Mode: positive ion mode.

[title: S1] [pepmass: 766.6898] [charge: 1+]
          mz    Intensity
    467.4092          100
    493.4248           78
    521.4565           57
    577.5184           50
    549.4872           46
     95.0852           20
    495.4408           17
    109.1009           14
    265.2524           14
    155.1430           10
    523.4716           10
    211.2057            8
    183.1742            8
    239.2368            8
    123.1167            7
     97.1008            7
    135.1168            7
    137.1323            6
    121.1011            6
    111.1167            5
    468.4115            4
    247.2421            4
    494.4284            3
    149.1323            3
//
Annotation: triacylglycerol; TG 44:1; C47H88O6; [M+NH4]+. It comes off at 26.5 min.
Peaks:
  577.5184: C37H69O4+
  549.4872: C35H65O4+
  523.4716: C33H63O4+
  521.4565: C33H61O4+
  495.4408: C31H59O4+
  493.4248: C31H57O4+
  467.4092: C29H55O4+
  265.2524: C18H33O+
  239.2368: C16H31O+
  211.2057: C14H27O+
  183.1742: C12H23O+
  155.1430: C10H19O+
  137.1323: C10H17+
  135.1168: C10H15+
  123.1167: C9H15+
  121.1011: C9H13+
  111.1167: C8H15+
  109.1009: C8H13+
  97.1008: C7H13+
  95.0852: C7H11+

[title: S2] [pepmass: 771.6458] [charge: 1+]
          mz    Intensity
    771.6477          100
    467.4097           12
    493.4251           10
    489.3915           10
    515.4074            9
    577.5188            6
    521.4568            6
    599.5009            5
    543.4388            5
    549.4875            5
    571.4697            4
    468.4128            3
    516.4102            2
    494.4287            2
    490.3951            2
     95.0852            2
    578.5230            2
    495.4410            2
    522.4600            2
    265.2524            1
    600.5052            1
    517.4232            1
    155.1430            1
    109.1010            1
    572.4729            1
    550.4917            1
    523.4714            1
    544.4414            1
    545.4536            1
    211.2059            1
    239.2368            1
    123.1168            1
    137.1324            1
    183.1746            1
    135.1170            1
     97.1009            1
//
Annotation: Ion C47H88NaO6+, likely [M+Na]+ of C47H88O6; structure open. It comes off at 26.5 min.
Peaks:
  771.6477: C47H88NaO6+ precursor
  599.5009: C37H68NaO4+
  577.5188: C37H69O4+
  571.4697: C35H64NaO4+
  549.4875: C35H65O4+
  543.4388: C33H60NaO4+
  523.4714: C33H63O4+
  521.4568: C33H61O4+
  515.4074: C31H56NaO4+
  495.4410: C31H59O4+
  493.4251: C31H57O4+
  467.4097: C29H55O4+
  265.2524: C18H33O+
  239.2368: C16H31O+
  211.2059: C14H27O+
  183.1746: C12H23O+
  155.1430: C10H19O+
  137.1324: C10H17+
  135.1170: C10H15+
  123.1168: C9H15+
  109.1010: C8H13+
  97.1009: C7H13+
  95.0852: C7H11+

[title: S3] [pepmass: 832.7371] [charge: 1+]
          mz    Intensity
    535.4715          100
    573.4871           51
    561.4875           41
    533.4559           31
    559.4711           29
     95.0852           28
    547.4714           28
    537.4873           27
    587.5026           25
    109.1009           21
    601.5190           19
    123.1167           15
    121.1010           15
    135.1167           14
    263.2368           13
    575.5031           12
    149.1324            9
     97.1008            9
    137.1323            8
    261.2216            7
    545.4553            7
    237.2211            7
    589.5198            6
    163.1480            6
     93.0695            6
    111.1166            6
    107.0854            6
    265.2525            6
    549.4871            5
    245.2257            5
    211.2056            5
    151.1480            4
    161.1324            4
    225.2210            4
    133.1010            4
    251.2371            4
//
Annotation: Lipid: TG 49:3 (C52H94O6, [M+NH4]+). It comes off at 26.9 min.
Peaks:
  601.5190: C39H69O4+
  589.5198: C38H69O4+
  587.5026: C38H67O4+
  575.5031: C37H67O4+
  573.4871: C37H65O4+
  561.4875: C36H65O4+
  559.4711: C36H63O4+
  549.4871: C35H65O4+
  547.4714: C35H63O4+
  545.4553: C35H61O4+
  537.4873: C34H65O4+
  535.4715: C34H63O4+
  533.4559: C34H61O4+
  265.2525: C18H33O+
  263.2368: C18H31O+
  261.2216: C18H29O+
  245.2257: C18H29+
  237.2211: C16H29O+
  211.2056: C14H27O+
  163.1480: C12H19+
  161.1324: C12H17+
  151.1480: C11H19+
  149.1324: C11H17+
  137.1323: C10H17+
  135.1167: C10H15+
  123.1167: C9H15+
  121.1010: C9H13+
  111.1166: C8H15+
  109.1009: C8H13+
  107.0854: C8H11+
  97.1008: C7H13+
  95.0852: C7H11+
  93.0695: C7H9+

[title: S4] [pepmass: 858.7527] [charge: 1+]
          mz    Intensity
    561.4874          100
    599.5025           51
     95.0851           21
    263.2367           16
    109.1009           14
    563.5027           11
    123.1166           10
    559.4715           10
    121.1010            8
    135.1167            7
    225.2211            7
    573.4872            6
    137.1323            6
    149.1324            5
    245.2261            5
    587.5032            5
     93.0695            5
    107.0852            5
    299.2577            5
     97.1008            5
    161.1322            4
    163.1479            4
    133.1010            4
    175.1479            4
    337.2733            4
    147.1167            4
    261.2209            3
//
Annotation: [M+NH4]+ of TG 51:4, C54H96O6 (rule-based lipid annotation). It comes off at 27.0 min.
Peaks:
  599.5025: C39H67O4+
  587.5032: C38H67O4+
  573.4872: C37H65O4+
  563.5027: C36H67O4+
  561.4874: C36H65O4+
  559.4715: C36H63O4+
  299.2577: C18H35O3+
  263.2367: C18H31O+
  245.2261: C18H29+
  225.2211: C15H29O+
  163.1479: C12H19+
  161.1322: C12H17+
  149.1324: C11H17+
  137.1323: C10H17+
  135.1167: C10H15+
  133.1010: C10H13+
  123.1166: C9H15+
  121.1010: C9H13+
  109.1009: C8H13+
  107.0852: C8H11+
  97.1008: C7H13+
  95.0851: C7H11+
  93.0695: C7H9+

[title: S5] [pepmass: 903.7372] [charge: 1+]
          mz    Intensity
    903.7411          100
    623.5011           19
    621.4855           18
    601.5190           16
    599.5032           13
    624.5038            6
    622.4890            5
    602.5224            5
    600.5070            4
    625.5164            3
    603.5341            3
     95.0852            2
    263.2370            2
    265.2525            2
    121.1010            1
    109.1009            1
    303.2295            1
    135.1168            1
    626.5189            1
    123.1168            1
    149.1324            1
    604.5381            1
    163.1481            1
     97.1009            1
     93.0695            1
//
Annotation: Ion C57H100NaO6+, likely [M+Na]+ of C57H100O6; structure open. Class: Glycerolipids. It comes off at 27.3 min.
Peaks:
  903.7411: C57H100NaO6+ precursor
  603.5341: C39H71O4+
  601.5190: C39H69O4+
  599.5032: C39H67O4+
  303.2295: C18H32NaO2+
  265.2525: C18H33O+
  263.2370: C18H31O+
  149.1324: C11H17+
  135.1168: C10H15+
  123.1168: C9H15+
  121.1010: C9H13+
  109.1009: C8H13+
  95.0852: C7H11+

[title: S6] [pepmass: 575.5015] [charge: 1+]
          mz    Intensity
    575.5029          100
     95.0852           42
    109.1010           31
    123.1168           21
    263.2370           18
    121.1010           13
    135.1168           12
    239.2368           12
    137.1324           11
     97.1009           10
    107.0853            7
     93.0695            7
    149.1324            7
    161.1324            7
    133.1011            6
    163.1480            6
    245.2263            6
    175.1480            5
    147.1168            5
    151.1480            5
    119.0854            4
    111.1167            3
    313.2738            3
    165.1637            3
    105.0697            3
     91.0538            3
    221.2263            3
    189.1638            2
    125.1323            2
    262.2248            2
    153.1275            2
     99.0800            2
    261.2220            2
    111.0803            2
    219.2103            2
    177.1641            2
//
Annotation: Composition C37H67O4+; not identified further. It comes off at 27.3 min.
Peaks:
  575.5029: C37H67O4+ precursor
  313.2738: C19H37O3+
  263.2370: C18H31O+
  245.2263: C18H29+
  239.2368: C16H31O+
  221.2263: C16H29+
  189.1638: C14H21+
  175.1480: C13H19+
  165.1637: C12H21+
  163.1480: C12H19+
  161.1324: C12H17+
  153.1275: C10H17O+
  151.1480: C11H19+
  149.1324: C11H17+
  147.1168: C11H15+
  137.1324: C10H17+
  135.1168: C10H15+
  133.1011: C10H13+
  125.1323: C9H17+
  123.1168: C9H15+
  121.1010: C9H13+
  119.0854: C9H11+
  111.1167: C8H15+
  109.1010: C8H13+
  107.0853: C8H11+
  105.0697: C8H9+
  99.0800: C6H11O+
  97.1009: C7H13+
  95.0852: C7H11+
  93.0695: C7H9+
  91.0538: C7H7+

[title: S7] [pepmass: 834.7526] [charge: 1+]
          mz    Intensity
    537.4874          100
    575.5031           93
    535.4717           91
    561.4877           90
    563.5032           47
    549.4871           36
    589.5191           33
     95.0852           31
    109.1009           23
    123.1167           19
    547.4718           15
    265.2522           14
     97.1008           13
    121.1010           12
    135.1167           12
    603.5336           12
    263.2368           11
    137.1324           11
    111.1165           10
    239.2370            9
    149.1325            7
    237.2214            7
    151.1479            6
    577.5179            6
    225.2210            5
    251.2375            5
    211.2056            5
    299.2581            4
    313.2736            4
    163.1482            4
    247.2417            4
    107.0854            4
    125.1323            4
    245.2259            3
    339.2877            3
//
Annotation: Level 3: TG 49:2 | C52H96O6 | [M+NH4]+. Only the total of carbons and double bonds is known. It comes off at 27.3 min.
Peaks:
  603.5336: C39H71O4+
  589.5191: C38H69O4+
  577.5179: C37H69O4+
  575.5031: C37H67O4+
  563.5032: C36H67O4+
  561.4877: C36H65O4+
  549.4871: C35H65O4+
  547.4718: C35H63O4+
  537.4874: C34H65O4+
  535.4717: C34H63O4+
  313.2736: C19H37O3+
  299.2581: C18H35O3+
  265.2522: C18H33O+
  263.2368: C18H31O+
  251.2375: C17H31O+
  247.2417: C18H31+
  239.2370: C16H31O+
  237.2214: C16H29O+
  225.2210: C15H29O+
  211.2056: C14H27O+
  163.1482: C12H19+
  151.1479: C11H19+
  149.1325: C11H17+
  137.1324: C10H17+
  135.1167: C10H15+
  123.1167: C9H15+
  121.1010: C9H13+
  111.1165: C8H15+
  109.1009: C8H13+
  97.1008: C7H13+
  95.0852: C7H11+

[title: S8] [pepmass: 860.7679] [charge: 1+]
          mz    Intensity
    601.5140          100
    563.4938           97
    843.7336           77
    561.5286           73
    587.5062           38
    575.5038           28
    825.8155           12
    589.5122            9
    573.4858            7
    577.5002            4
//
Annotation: triacylglycerol; TG 51:3; C54H98O6; [M+NH4]+. It comes off at 27.4 min.
Peaks:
  575.5038: C37H67O4+
  573.4858: C37H65O4+

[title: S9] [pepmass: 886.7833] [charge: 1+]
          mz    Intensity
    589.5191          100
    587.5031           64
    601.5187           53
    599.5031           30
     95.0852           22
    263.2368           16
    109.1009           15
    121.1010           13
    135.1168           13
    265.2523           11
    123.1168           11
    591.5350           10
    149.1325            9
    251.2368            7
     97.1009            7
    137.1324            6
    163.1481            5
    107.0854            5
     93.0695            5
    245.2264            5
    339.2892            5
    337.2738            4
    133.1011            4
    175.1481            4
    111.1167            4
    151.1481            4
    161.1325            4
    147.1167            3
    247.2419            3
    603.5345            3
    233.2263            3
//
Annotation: [M+NH4]+ of TG 53:4, C56H100O6 (rule-based lipid annotation). It comes off at 27.4 min.
Peaks:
  601.5187: C39H69O4+
  599.5031: C39H67O4+
  591.5350: C38H71O4+
  589.5191: C38H69O4+
  587.5031: C38H67O4+
  339.2892: C21H39O3+
  337.2738: C21H37O3+
  265.2523: C18H33O+
  263.2368: C18H31O+
  251.2368: C17H31O+
  245.2264: C18H29+
  175.1481: C13H19+
  163.1481: C12H19+
  149.1325: C11H17+
  137.1324: C10H17+
  135.1168: C10H15+
  133.1011: C10H13+
  123.1168: C9H15+
  121.1010: C9H13+
  111.1167: C8H15+
  109.1009: C8H13+
  107.0854: C8H11+
  97.1009: C7H13+
  95.0852: C7H11+
  93.0695: C7H9+

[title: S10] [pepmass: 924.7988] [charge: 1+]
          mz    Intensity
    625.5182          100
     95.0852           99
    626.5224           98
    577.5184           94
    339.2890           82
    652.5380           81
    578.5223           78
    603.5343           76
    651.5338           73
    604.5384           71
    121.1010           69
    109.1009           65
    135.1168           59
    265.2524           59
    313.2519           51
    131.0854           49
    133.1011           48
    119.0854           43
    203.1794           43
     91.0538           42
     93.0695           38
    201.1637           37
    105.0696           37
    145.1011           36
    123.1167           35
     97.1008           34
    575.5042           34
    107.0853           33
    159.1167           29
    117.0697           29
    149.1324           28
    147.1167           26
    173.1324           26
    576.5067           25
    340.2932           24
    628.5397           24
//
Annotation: [M+NH4]+ of TG 56:6, C59H102O6 (rule-based lipid annotation). It comes off at 27.5 min.
Peaks:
  651.5338: C43H71O4+
  628.5397: C41H72O4+•
  625.5182: C41H69O4+
  603.5343: C39H71O4+
  577.5184: C37H69O4+
  575.5042: C37H67O4+
  339.2890: C21H39O3+
  313.2519: C22H33O+
  265.2524: C18H33O+
  203.1794: C15H23+
  201.1637: C15H21+
  173.1324: C13H17+
  159.1167: C12H15+
  149.1324: C11H17+
  147.1167: C11H15+
  145.1011: C11H13+
  135.1168: C10H15+
  133.1011: C10H13+
  131.0854: C10H11+
  123.1167: C9H15+
  121.1010: C9H13+
  119.0854: C9H11+
  117.0697: C9H9+
  109.1009: C8H13+
  107.0853: C8H11+
  105.0696: C8H9+
  97.1008: C7H13+
  95.0852: C7H11+
  93.0695: C7H9+
  91.0538: C7H7+

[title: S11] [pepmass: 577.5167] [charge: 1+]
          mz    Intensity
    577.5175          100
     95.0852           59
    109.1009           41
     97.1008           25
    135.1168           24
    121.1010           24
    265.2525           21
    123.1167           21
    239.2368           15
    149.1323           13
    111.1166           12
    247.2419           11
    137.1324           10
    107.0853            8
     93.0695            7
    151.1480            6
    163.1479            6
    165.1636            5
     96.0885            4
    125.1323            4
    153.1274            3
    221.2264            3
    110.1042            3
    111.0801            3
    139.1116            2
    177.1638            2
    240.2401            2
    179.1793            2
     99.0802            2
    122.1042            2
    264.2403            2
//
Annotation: Composition C37H69O4+; not identified further. Class: Glycerolipids. It comes off at 27.6 min.
Peaks:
  577.5175: C37H69O4+ precursor
  265.2525: C18H33O+
  247.2419: C18H31+
  239.2368: C16H31O+
  221.2264: C16H29+
  165.1636: C12H21+
  163.1479: C12H19+
  153.1274: C10H17O+
  151.1480: C11H19+
  149.1323: C11H17+
  139.1116: C9H15O+
  137.1324: C10H17+
  135.1168: C10H15+
  125.1323: C9H17+
  123.1167: C9H15+
  121.1010: C9H13+
  111.1166: C8H15+
  111.0801: C7H11O+
  109.1009: C8H13+
  107.0853: C8H11+
  97.1008: C7H13+
  95.0852: C7H11+
  93.0695: C7H9+

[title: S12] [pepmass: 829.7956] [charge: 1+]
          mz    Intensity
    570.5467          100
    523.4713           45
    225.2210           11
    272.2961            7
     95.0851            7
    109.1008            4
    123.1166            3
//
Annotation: No confident match or formula. It comes off at 27.6 min.

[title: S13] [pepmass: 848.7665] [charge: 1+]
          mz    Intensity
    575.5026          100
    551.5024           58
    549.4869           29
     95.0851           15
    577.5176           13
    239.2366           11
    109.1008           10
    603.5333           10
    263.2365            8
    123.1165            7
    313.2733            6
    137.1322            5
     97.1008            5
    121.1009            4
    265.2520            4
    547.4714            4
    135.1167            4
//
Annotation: Lipid: TG 50:2 (C53H98O6, [M+NH4]+). It comes off at 27.7 min.
Peaks:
  603.5333: C39H71O4+
  577.5176: C37H69O4+
  575.5026: C37H67O4+
  551.5024: C35H67O4+
  549.4869: C35H65O4+
  313.2733: C19H37O3+
  265.2520: C18H33O+
  263.2365: C18H31O+
  239.2366: C16H31O+
  137.1322: C10H17+
  123.1165: C9H15+
  121.1009: C9H13+
  109.1008: C8H13+
  97.1008: C7H13+
  95.0851: C7H11+

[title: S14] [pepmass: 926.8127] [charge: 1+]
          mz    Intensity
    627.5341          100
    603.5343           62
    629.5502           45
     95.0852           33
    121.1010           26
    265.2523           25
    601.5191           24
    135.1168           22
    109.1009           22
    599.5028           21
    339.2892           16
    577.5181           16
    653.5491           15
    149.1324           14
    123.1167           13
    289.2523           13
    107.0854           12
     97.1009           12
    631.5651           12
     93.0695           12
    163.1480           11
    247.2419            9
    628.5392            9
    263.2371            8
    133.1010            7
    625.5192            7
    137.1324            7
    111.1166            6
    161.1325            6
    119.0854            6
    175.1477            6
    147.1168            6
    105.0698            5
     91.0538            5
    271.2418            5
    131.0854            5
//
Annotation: [M+NH4]+ of TG 56:5, C59H104O6 (rule-based lipid annotation). It comes off at 27.8 min.
Peaks:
  653.5491: C43H73O4+
  631.5651: C41H75O4+
  629.5502: C41H73O4+
  627.5341: C41H71O4+
  625.5192: C41H69O4+
  603.5343: C39H71O4+
  601.5191: C39H69O4+
  599.5028: C39H67O4+
  577.5181: C37H69O4+
  339.2892: C21H39O3+
  289.2523: C20H33O+
  271.2418: C20H31+
  265.2523: C18H33O+
  263.2371: C18H31O+
  247.2419: C18H31+
  175.1477: C13H19+
  163.1480: C12H19+
  161.1325: C12H17+
  149.1324: C11H17+
  147.1168: C11H15+
  137.1324: C10H17+
  135.1168: C10H15+
  133.1010: C10H13+
  131.0854: C10H11+
  123.1167: C9H15+
  121.1010: C9H13+
  119.0854: C9H11+
  111.1166: C8H15+
  109.1009: C8H13+
  107.0854: C8H11+
  105.0698: C8H9+
  97.1009: C7H13+
  95.0852: C7H11+
  93.0695: C7H9+
  91.0538: C7H7+

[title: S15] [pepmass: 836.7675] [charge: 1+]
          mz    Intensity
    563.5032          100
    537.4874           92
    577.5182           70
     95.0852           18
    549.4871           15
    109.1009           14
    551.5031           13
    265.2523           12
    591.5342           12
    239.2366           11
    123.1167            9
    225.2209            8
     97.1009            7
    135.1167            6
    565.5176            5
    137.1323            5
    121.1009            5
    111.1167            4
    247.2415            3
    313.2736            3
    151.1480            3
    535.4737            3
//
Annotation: [M+NH4]+ of TG 49:1, C52H98O6 (rule-based lipid annotation). Only the total of carbons and double bonds is known. It comes off at 27.9 min.
Peaks:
  591.5342: C38H71O4+
  577.5182: C37H69O4+
  565.5176: C36H69O4+
  563.5032: C36H67O4+
  551.5031: C35H67O4+
  549.4871: C35H65O4+
  537.4874: C34H65O4+
  265.2523: C18H33O+
  239.2366: C16H31O+
  225.2209: C15H29O+
  137.1323: C10H17+
  135.1167: C10H15+
  123.1167: C9H15+
  121.1009: C9H13+
  111.1167: C8H15+
  109.1009: C8H13+
  97.1009: C7H13+
  95.0852: C7H11+

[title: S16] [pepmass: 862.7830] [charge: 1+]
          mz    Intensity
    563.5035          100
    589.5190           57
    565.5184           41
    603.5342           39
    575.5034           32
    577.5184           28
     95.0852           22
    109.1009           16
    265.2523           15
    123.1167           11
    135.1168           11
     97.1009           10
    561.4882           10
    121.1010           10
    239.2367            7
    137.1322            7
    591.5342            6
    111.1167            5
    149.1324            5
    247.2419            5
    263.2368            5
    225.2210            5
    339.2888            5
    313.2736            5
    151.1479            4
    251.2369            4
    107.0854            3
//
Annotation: Level 3: TG 51:2 | C54H100O6 | [M+NH4]+. Only the total of carbons and double bonds is known. It comes off at 27.9 min.
Peaks:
  603.5342: C39H71O4+
  591.5342: C38H71O4+
  589.5190: C38H69O4+
  577.5184: C37H69O4+
  575.5034: C37H67O4+
  565.5184: C36H69O4+
  563.5035: C36H67O4+
  561.4882: C36H65O4+
  339.2888: C21H39O3+
  313.2736: C19H37O3+
  265.2523: C18H33O+
  263.2368: C18H31O+
  247.2419: C18H31+
  239.2367: C16H31O+
  225.2210: C15H29O+
  149.1324: C11H17+
  137.1322: C10H17+
  135.1168: C10H15+
  123.1167: C9H15+
  121.1010: C9H13+
  111.1167: C8H15+
  109.1009: C8H13+
  97.1009: C7H13+
  95.0852: C7H11+

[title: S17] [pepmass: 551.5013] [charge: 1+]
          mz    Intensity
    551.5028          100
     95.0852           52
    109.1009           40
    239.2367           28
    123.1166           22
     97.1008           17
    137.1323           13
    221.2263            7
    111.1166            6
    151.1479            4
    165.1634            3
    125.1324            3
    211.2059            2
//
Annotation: Composition C35H67O4+; not identified further. Class: Glycerolipids. It comes off at 28.1 min.
Peaks:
  551.5028: C35H67O4+ precursor
  239.2367: C16H31O+
  221.2263: C16H29+
  211.2059: C14H27O+
  165.1634: C12H21+
  151.1479: C11H19+
  137.1323: C10H17+
  125.1324: C9H17+
  123.1166: C9H15+
  111.1166: C8H15+
  109.1009: C8H13+
  97.1008: C7H13+
  95.0852: C7H11+

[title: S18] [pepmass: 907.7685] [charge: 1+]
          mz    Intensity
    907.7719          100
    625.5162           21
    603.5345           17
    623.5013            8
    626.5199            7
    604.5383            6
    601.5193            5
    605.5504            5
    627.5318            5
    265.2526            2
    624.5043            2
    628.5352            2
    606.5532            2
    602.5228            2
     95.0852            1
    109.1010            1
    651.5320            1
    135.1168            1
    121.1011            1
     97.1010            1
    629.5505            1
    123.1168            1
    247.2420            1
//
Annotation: Ion C57H104NaO6+, likely [M+Na]+ of C57H104O6; structure open. Class: Glycerolipids. It comes off at 28.1 min.
Peaks:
  907.7719: C57H104NaO6+ precursor
  651.5320: C41H72NaO4+
  623.5013: C39H68NaO4+
  605.5504: C39H73O4+
  603.5345: C39H71O4+
  601.5193: C39H69O4+
  265.2526: C18H33O+
  109.1010: C8H13+
  95.0852: C7H11+

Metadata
Organism or sample type: Homo sapiens
Acquired on: LTQ Velos ETD
Method: LC-MS/MS lipidomics, positive mode
Material: blood plasma
Clinical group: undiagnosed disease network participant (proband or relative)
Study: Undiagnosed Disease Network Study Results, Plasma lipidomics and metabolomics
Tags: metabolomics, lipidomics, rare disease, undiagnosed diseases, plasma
